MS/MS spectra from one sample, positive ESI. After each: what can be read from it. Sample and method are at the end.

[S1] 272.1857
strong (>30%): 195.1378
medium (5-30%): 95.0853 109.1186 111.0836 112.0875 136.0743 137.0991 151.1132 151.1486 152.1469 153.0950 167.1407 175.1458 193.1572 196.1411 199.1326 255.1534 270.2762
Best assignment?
The ion is C14H26NO4+. RT = 280 s.
Assigned peaks: 95.0853 C7H11+ (C7H15NO4 lost) | 151.1486 C11H19+ (C3H7NO4 lost) | 195.1378 C12H19O2+ (C2H7NO2 lost) | 199.1326 C11H19O3+ (C3H7NO lost)

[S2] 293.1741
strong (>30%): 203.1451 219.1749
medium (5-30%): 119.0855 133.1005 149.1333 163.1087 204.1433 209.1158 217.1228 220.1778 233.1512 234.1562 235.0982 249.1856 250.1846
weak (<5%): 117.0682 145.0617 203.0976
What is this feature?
The ion is C17H25O4+. RT = 350 s.
Assigned peaks: 119.0855 C9H11+ (C8H14O4 lost) | 133.1005 C10H13+ (C7H12O4 lost) | 149.1333 C11H17+ (C6H8O4 lost) | 217.1228 C14H17O2+ (C3H8O2 lost) | 219.1749 C15H23O+ (C2H2O3 lost) | 249.1856 C16H25O2+ (CO2 lost)

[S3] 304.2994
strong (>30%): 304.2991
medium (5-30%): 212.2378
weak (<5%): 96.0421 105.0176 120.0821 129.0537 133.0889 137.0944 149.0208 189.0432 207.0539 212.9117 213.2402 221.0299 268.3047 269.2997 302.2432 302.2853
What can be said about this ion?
The ion is C21H38N+. RT = 692 s.
Assigned peaks: 212.2378 C14H30N+ (C7H8 lost) | 304.2991 C21H38N+ precursor

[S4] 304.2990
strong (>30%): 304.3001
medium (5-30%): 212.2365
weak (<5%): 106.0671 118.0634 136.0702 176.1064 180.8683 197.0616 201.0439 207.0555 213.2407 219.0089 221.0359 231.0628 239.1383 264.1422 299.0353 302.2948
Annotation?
The ion is C21H38N+. RT = 667 s.
Assigned peaks: 212.2365 C14H30N+ (C7H8 lost)

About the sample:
Mass spectrometer: maXis
Sample metadata: run type: blank; method: C18 reversed phase LC, maXis Q-TOF, ESI positive
Title: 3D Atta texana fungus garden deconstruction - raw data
Tags: Atta texana, Fungus-growing Atta texana
Repository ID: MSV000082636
